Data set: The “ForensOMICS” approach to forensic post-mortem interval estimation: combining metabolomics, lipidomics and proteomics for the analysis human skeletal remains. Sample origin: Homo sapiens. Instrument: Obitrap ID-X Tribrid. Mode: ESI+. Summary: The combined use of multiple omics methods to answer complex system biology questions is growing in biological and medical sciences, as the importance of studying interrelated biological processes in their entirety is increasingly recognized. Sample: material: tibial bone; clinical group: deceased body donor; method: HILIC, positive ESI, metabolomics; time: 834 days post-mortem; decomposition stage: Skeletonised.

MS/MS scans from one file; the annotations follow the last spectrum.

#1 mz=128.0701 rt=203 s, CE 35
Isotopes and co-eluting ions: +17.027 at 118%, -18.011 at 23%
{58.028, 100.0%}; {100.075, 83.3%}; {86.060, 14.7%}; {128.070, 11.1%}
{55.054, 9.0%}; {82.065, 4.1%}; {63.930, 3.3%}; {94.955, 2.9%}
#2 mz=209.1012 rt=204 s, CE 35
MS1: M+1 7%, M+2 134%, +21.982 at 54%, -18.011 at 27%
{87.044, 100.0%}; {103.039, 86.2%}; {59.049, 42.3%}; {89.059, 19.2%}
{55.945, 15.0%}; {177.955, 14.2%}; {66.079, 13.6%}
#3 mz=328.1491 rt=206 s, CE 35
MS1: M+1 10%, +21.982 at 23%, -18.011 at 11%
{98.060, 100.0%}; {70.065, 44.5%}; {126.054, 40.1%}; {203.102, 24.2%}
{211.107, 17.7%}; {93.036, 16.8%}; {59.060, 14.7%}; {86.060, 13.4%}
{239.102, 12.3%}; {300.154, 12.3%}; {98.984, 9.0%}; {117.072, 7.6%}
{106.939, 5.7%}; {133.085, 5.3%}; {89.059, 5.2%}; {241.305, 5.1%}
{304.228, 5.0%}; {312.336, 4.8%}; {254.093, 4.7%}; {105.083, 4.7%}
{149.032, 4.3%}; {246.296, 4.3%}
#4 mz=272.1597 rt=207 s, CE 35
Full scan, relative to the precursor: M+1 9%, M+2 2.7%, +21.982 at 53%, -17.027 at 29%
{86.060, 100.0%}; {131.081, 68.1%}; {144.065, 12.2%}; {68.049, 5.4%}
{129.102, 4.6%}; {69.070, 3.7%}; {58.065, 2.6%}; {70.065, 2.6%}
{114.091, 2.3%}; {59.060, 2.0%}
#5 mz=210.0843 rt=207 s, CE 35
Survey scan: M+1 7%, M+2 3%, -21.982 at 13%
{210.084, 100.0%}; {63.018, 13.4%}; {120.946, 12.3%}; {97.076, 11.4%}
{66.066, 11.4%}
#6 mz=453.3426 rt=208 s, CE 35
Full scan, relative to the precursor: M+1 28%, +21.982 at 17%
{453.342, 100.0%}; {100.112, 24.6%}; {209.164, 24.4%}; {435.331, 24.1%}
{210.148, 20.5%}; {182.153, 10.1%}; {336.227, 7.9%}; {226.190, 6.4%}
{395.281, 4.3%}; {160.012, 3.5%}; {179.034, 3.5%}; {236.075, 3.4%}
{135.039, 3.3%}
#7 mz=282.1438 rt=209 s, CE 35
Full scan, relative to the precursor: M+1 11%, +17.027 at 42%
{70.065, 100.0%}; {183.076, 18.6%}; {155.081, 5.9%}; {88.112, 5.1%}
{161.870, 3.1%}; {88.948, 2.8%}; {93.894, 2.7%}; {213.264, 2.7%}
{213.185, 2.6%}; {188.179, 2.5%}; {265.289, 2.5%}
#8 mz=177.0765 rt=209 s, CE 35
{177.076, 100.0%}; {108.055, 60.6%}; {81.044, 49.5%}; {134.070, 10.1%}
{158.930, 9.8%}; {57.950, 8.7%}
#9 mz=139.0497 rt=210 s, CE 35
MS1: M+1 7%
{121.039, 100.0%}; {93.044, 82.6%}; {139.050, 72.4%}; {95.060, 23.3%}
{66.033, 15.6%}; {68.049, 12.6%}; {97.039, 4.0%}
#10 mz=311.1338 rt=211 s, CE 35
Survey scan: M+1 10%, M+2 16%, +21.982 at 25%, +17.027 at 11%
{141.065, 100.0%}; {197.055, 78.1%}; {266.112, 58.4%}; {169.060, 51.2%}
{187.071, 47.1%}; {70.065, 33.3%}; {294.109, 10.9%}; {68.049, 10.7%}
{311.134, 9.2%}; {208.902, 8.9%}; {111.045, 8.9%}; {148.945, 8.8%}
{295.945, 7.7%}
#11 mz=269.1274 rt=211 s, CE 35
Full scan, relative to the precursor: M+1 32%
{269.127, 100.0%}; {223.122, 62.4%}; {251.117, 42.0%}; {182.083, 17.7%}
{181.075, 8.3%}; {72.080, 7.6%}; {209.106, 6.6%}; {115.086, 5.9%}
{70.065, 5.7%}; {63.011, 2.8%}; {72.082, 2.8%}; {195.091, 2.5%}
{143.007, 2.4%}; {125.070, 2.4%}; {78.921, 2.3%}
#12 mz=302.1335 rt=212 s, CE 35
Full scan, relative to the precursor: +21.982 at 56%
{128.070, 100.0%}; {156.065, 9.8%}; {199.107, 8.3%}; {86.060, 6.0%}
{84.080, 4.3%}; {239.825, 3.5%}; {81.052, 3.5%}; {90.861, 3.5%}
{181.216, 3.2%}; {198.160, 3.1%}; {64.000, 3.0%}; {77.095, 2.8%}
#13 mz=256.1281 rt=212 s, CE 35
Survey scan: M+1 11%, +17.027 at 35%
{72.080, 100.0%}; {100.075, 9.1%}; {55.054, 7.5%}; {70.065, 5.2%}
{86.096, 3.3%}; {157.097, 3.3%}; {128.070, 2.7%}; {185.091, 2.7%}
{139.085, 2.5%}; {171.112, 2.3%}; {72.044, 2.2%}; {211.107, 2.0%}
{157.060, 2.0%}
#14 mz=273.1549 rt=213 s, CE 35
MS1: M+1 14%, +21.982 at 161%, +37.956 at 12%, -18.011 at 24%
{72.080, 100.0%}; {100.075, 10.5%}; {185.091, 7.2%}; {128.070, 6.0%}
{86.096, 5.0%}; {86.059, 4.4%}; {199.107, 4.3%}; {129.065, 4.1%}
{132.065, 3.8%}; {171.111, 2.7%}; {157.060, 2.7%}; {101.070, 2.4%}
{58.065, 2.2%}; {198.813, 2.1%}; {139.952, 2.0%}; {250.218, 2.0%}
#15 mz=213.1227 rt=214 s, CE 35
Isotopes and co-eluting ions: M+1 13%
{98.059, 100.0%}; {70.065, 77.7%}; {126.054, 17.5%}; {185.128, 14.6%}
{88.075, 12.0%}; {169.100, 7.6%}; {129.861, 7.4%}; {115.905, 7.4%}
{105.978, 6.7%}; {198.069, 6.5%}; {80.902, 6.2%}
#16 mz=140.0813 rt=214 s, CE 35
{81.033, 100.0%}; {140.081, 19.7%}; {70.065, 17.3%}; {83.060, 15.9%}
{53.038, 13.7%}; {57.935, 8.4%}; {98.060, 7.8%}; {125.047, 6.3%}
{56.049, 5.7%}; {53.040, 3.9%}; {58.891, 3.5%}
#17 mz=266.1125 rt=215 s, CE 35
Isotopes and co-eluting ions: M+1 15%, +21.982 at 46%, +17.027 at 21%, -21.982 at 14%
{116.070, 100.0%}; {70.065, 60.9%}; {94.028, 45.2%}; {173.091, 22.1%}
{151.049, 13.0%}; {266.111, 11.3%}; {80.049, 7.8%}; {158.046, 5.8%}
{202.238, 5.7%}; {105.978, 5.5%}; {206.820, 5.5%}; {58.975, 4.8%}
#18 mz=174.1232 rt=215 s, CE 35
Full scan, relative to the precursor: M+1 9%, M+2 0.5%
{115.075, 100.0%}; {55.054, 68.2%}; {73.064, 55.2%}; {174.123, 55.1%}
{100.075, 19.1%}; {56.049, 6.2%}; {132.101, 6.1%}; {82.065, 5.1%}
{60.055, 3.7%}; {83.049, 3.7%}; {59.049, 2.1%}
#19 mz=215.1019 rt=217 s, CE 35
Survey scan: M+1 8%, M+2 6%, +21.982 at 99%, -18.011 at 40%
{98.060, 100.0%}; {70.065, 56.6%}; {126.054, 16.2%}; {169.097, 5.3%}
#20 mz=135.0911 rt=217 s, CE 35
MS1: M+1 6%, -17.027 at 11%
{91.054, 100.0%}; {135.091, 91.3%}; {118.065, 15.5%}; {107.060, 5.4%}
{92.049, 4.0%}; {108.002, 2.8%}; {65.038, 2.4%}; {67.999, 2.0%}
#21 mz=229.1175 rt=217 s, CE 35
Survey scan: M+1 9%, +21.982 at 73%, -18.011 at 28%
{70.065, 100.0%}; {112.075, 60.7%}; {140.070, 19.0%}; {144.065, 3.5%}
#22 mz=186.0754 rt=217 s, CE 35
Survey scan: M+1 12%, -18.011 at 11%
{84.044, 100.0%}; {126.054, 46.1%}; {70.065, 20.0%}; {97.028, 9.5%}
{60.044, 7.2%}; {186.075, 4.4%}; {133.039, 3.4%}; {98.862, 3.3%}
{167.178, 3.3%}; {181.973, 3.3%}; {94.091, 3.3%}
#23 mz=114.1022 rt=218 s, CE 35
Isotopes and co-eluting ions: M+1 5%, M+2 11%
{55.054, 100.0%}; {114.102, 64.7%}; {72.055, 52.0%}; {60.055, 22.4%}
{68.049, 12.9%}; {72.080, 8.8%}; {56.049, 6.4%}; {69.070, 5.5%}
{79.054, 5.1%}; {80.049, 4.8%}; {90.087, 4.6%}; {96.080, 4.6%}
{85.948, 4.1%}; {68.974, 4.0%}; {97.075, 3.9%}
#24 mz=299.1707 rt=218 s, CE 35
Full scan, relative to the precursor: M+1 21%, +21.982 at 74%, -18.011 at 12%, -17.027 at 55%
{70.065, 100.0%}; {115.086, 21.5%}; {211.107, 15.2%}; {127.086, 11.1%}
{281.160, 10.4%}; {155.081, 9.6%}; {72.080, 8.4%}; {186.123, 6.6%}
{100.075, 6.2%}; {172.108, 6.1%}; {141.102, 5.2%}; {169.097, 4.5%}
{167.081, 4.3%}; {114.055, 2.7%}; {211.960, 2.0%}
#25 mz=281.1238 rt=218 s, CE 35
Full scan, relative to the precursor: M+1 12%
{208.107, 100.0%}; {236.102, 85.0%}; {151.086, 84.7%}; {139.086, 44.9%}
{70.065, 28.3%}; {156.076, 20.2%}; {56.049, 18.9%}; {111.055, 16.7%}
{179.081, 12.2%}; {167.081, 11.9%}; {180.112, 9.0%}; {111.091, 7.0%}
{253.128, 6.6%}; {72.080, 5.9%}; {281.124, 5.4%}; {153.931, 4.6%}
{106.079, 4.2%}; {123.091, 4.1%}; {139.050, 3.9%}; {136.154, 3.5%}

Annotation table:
1 (128.0701): Composition C6H10NO2+; not identified further.
2 (209.1012): Composition C8H17O6+; not identified further.
3 (328.1491): C14H22N3O6+; most likely C14H21N3O6 as [M+H]+. No structure assigned.
Structure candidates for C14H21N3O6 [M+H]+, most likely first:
- 0.22 CC(NC(=O)C1CC(O)CN1C(=O)C1CCCN1C=O)C(=O)O (in silico)
- 0.78 none of these
4 (272.1597): C12H22N3O4+; most likely C12H21N3O4 as [M+H]+. No structure assigned. Class: Carboxylic acids and derivatives.
5 (210.0843): Composition C7H13N3NaO3+; not identified further. Another ion of the same compound would help confirm this.
6 (453.3426): Composition C24H45N4O4+; not identified further.
7 (282.1438): Tentative composition C13H20N3O4+.
8 (177.0765): Composition C8H9N4O+; not identified further.
9 (139.0497): C6H6N2O2, seen as [M+H]+. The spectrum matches Urocanic acid, O=C(O)C=Cc1cnc[nH]1 (MSI level 2). Belongs to Organoheterocyclic compounds / Azoles.
10 (311.1338): Composition C13H19N4O5+; not identified further. Class: Carboxylic acids and derivatives.
11 (269.1274): C16H17N2O2+; most likely C16H16N2O2 as [M+H]+. No structure assigned.
Structure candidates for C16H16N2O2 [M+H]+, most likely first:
- 0.12 O=C(O)CCCCc1nccc2c1[nH]c1ccccc12 (in silico)
- 0.06 CC(CC(=O)O)Cc1nccc2c1[nH]c1ccccc12 (in silico)
- 0.82 none of these
12 (302.1335): C12H20N3O6+; most likely C12H19N3O6 as [M+H]+. No structure assigned.
Structure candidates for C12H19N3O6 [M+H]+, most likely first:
- 0.21 COC(=O)N1CCCC1C(=O)NC(C)C(=O)NCC(=O)O (in silico)
- 0.79 none of these
13 (256.1281): Composition C11H18N3O4+; not identified further. Class: Carboxylic acids and derivatives.
14 (273.1549): C11H21N4O4+; most likely C11H20N4O4 as [M+H]+. No structure assigned.
Structure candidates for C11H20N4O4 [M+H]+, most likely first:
- 0.13 CC(NC(=O)C(NC=O)C(C)C)C(=O)NCC(N)=O (in silico)
- 0.87 none of these
15 (213.1227): C10H17N2O3+; most likely C10H16N2O3 as [M+H]+. No structure assigned. Class: Carboxylic acids and derivatives.
Structure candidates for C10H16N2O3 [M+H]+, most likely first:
- 0.31 2-(morpholine-4-carbonyl)pyrrolidine-1-carbaldehyde, O=CN1CCCC1C(=O)N1CCOCC1
- 0.69 none of these
16 (140.0813): Composition C6H10N3O+; not identified further. Possibly formed in the source.
17 (266.1125): Composition C12H16N3O4+; not identified further. Class: Carboxylic acids and derivatives.
18 (174.1232): C7H16N3O2+; most likely C7H15N3O2 as [M+H]+. No structure assigned.
19 (215.1019): C9H15N2O4+; most likely C9H14N2O4 as [M+H]+. No structure assigned. Class: Carboxylic acids and derivatives.
Structure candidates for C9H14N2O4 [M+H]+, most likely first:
- 0.19 CC(NC(=O)C1CCCN1C=O)C(=O)O (in silico)
- 0.81 none of these
20 (135.0911): C8H11N2+; most likely C8H10N2 as [M+H]+. No structure assigned. Class: Benzene and substituted derivatives.
Structure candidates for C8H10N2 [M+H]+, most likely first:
- 0.46 Benzeneethanimidamide, N=C(N)Cc1ccccc1
- 0.54 none of these
21 (229.1175): C10H17N2O4+; most likely C10H16N2O4 as [M+H]+. No structure assigned. Class: Carboxylic acids and derivatives.
Structure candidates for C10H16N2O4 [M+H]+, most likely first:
- 0.11 CC(=O)N1CCCC1C(=O)NC(C)C(=O)O (in silico)
- 0.89 none of these
22 (186.0754): Composition C8H12NO4+; not identified further.
23 (114.1022): C5H12N3+; most likely C5H11N3 as [M+H]+. No structure assigned.
Structure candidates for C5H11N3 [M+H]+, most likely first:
- 0.34 2-but-3-enylguanidine, C=CCCN=C(N)N
- 0.05 2-(cyclopropylmethyl)guanidine, NC(N)=NCC1CC1
- 0.61 none of these
24 (299.1707): C13H23N4O4+; most likely C13H22N4O4 as [M+H]+. No structure assigned.
Structure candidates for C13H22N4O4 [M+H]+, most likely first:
- 0.13 CC(C)C(NC=O)C(=O)NCC(=O)N1CCCC1C(N)=O (in silico)
- 0.87 none of these
25 (281.1238): C12H17N4O4+; most likely C12H16N4O4 as [M+H]+. No structure assigned. Class: Carboxylic acids and derivatives.
Structure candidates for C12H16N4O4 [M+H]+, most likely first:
- 0.13 O=C1CN(C2CCC2N2CC(=O)NC(=O)C2)CC(=O)N1
- 0.87 none of these
